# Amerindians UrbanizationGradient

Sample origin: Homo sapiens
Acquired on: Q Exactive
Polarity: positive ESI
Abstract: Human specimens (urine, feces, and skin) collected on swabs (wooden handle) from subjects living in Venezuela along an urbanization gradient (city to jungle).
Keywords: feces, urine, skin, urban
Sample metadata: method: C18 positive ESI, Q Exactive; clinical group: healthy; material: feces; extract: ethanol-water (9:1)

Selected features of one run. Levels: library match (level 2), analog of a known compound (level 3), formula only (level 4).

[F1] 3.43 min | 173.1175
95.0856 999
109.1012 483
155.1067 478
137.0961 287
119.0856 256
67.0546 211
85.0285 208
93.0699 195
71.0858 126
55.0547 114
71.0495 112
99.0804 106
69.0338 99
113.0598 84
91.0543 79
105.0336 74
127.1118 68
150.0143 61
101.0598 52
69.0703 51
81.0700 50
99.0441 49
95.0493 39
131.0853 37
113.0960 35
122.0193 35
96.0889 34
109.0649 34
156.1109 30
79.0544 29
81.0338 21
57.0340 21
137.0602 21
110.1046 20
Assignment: Main product ions: 155.1067 C9H15O2+, 137.0961 C9H13O+, 109.1012 C8H13+, 95.0856 C7H11+. C9H17O3+; most likely C9H16O3 as [M+H]+. No structure assigned. Confidence 0.84.

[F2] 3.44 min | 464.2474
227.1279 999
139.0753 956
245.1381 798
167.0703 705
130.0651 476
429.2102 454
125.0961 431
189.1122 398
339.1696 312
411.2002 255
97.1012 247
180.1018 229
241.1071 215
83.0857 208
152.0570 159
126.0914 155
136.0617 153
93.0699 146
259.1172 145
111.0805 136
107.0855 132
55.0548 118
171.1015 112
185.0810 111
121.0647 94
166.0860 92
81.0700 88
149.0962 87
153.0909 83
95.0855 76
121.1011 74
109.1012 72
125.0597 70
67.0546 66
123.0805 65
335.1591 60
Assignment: Fragment formulas: 245.1381 C12H21O5+, 227.1279 C12H19O4+, 139.0753 C8H11O2+. Ion formula C21H38NO10+; adduct and structure open. Confidence 0.99.

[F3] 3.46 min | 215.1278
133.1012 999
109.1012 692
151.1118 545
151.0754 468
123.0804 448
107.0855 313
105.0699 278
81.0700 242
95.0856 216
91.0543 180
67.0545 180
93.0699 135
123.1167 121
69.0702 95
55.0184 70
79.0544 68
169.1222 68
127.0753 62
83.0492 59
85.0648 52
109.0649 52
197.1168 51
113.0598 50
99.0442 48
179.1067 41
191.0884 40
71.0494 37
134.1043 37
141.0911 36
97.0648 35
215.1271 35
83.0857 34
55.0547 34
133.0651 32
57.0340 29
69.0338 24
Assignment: Fragments: 151.1118 C10H15O+, 133.1012 C10H13+, 109.1012 C8H13+. C11H19O4+; most likely C11H18O4 as [M+H]+. No structure assigned. Confidence 0.87.

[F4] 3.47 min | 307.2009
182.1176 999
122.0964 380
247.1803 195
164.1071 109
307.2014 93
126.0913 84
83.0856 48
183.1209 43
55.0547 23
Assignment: Fragments: 247.1803 C15H23N2O+, 182.1176 C10H16NO2+, 164.1071 C10H14NO+, 126.0913 C7H12NO+, 122.0964 C8H12N+, 83.0856 C6H11+. Best ion formula, uncertain: C17H27N2O3+. Confidence 0.51.

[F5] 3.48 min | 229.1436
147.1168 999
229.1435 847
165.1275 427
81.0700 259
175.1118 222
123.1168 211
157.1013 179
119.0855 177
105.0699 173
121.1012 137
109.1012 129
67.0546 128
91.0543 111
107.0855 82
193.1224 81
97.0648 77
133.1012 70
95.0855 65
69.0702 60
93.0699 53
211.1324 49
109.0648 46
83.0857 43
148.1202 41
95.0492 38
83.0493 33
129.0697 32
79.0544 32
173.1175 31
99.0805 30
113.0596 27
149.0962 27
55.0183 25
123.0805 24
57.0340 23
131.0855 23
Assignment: Main product ions: 165.1275 C11H17O+, 147.1168 C11H15+. [M+H]+ of FA 12:2;O2, C12H20O4; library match, given at the level the spectrum supports. The places of the oxygens and of any double bond are not determined. (fatty acid)

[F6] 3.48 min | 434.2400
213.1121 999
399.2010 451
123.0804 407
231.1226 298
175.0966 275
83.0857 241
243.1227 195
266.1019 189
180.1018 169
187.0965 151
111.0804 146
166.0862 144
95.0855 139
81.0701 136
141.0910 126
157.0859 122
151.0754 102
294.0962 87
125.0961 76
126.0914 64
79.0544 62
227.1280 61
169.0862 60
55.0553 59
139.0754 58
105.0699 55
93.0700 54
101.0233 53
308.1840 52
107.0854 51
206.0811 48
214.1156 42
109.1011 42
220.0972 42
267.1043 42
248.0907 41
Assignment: Main product ions: 399.2010 C20H31O8+, 213.1121 C11H17O4+, 123.0804 C8H11O+. C20H36NO9+; most likely C20H32O9 as [M+NH4]+. No structure assigned. Confidence 0.96.

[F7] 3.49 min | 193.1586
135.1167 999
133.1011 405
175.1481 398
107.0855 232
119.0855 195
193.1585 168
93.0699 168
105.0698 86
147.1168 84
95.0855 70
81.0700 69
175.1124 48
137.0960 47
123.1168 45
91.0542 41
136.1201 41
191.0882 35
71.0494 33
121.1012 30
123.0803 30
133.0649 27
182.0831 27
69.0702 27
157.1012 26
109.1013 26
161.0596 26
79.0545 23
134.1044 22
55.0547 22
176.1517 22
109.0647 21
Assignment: Peaks explained: 135.1167 C10H15+, 133.1011 C10H13+. C13H21O+; most likely C13H20O as [M+H]+. No structure assigned. Confidence 0.79.
Chance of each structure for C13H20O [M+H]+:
Ionone, CC(=O)C=CC1C(C)=CCCC1(C)C: 10%
1-(3-methyl-6-prop-1-en-2-ylcyclohex-2-en-1-yl)propan-2-one, C=C(C)C1CCC(C)=CC1CC(C)=O: 5%
pseudoionone, CC(=O)C=CC=C(C)CCC=C(C)C: 4%
other: 81%

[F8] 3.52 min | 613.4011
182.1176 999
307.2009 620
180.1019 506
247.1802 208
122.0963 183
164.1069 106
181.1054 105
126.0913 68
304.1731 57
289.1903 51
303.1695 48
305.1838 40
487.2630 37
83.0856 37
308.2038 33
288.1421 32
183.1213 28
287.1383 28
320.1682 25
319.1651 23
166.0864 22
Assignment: No confident match or formula.

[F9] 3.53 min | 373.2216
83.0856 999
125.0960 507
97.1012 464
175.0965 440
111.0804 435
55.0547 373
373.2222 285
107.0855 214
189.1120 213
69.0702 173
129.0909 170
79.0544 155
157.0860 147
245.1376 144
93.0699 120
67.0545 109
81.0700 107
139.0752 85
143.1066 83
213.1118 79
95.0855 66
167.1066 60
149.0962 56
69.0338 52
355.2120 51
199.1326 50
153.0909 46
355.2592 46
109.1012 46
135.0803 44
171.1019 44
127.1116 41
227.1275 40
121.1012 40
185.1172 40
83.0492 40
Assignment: Main product ions: 175.0965 C8H15O4+, 111.0804 C7H11O+, 97.1012 C7H13+, 83.0856 C6H11+. Best ion formula, uncertain: C19H33O7+. Confidence 0.88.

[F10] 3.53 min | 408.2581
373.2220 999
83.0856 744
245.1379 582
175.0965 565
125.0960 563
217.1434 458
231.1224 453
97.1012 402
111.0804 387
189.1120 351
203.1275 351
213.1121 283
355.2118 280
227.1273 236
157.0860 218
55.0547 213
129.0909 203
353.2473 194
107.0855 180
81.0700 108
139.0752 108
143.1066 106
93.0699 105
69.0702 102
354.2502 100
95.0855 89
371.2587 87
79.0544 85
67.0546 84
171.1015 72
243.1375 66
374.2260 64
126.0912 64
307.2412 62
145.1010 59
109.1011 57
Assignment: Assigned ions: 373.2220 C19H33O7+, 245.1379 C12H21O5+, 83.0856 C6H11+. C19H38NO8+; most likely C19H34O8 as [M+NH4]+. No structure assigned. Confidence 0.98.

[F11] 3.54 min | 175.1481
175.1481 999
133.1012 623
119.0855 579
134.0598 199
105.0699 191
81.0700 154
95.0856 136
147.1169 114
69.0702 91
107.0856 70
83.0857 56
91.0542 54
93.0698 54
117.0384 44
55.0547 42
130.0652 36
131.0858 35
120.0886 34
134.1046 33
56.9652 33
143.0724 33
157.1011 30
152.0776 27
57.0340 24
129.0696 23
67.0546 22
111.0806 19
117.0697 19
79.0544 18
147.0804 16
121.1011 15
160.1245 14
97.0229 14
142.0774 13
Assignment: Assigned ions: 133.1012 C10H13+, 119.0855 C9H11+, 105.0699 C8H9+. Ion formula C13H19+; adduct and structure open. Confidence 1.00.
Chance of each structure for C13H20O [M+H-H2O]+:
2,5,5-trimethyl-1,3,6,7-tetrahydronaphthalen-2-ol, CC1(O)CC=C2C(=CCCC2(C)C)C1: 12%
CC1=CC2=CC(O)CC(C)(C)C2CC1 (in silico): 3%
other: 85%

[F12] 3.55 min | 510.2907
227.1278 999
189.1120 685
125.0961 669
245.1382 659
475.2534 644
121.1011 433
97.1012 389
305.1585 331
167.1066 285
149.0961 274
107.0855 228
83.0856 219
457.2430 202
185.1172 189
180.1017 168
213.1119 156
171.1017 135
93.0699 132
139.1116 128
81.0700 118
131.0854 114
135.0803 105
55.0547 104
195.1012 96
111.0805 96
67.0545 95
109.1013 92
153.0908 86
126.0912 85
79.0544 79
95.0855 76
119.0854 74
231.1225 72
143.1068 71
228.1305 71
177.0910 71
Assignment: Assigned ions: 475.2534 C23H39O10+, 245.1382 C12H21O5+, 227.1278 C12H19O4+, 189.1120 C9H17O4+. C23H44NO11+; most likely C23H40O11 as [M+NH4]+. No structure assigned. Confidence 0.99.

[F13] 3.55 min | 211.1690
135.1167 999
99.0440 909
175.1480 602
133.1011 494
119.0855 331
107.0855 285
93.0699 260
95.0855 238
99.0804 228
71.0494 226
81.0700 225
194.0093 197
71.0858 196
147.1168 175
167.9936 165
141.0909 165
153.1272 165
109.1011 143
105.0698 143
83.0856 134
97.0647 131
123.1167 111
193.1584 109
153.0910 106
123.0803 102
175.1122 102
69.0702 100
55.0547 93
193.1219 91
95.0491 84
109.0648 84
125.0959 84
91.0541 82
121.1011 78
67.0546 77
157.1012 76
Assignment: Assigned ions: 175.1480 C13H19+, 135.1167 C10H15+, 133.1011 C10H13+, 107.0855 C8H11+, 99.0440 C5H7O2+, 93.0699 C7H9+. C13H23O2+; most likely C13H22O2 as [M+H]+. No structure assigned. Confidence 0.94.

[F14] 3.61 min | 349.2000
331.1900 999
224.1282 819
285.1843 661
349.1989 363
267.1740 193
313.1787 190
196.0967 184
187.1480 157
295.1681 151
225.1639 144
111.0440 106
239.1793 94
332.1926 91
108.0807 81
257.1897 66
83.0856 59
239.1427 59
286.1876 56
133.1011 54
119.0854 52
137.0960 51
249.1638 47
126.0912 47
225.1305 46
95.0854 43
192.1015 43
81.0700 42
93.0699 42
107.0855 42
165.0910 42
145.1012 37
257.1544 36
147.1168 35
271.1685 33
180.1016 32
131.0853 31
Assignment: Fragment formulas: 331.1900 C20H27O4+, 313.1787 C20H25O3+, 295.1681 C20H23O2+, 285.1843 C19H25O2+, 267.1740 C19H23O+, 187.1480 C14H19+. C20H29O5+; most likely C20H28O5 as [M+H]+. No structure assigned. Confidence 0.90.

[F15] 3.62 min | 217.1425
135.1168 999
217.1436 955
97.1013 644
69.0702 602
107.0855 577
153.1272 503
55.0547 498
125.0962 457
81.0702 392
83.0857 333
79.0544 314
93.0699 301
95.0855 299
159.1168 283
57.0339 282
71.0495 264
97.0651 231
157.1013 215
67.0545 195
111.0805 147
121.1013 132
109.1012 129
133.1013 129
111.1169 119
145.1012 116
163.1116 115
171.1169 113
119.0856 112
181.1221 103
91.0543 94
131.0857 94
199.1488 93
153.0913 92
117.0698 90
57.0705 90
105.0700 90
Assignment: Assigned ions: 135.1168 C10H15+, 97.1013 C7H13+. Ion formula C11H21O4+; adduct and structure open. Confidence 1.00.

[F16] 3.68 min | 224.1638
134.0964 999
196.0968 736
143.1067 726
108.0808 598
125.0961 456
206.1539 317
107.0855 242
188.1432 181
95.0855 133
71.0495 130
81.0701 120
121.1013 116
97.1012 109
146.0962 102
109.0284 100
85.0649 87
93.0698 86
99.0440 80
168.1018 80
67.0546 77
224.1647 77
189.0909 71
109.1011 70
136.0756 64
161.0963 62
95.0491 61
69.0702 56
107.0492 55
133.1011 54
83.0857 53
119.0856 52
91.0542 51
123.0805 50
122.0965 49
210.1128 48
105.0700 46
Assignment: Assigned ions: 206.1539 C13H20NO+, 143.1067 C8H15O2+, 134.0964 C9H12N+, 108.0808 C7H10N+. C13H22NO2+; most likely C13H21NO2 as [M+H]+. No structure assigned. Confidence 0.92.

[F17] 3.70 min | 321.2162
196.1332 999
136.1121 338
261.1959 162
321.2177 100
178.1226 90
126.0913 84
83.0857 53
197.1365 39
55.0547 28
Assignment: Assigned ions: 261.1959 C16H25N2O+, 196.1332 C11H18NO2+, 178.1226 C11H16NO+, 136.1121 C9H14N+. Best ion formula, uncertain: C18H29N2O3+. Confidence 0.81.

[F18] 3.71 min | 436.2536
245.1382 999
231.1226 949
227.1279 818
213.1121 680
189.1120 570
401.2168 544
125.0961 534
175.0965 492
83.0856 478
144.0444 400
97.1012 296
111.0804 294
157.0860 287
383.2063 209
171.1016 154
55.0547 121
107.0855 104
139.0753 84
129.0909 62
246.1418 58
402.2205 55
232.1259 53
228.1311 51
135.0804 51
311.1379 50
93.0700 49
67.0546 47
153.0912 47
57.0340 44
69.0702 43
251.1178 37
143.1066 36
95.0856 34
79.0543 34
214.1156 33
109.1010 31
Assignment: Ion formula C20H38NO9+; adduct and structure open. Class: Glycerolipids. Confidence 0.99.
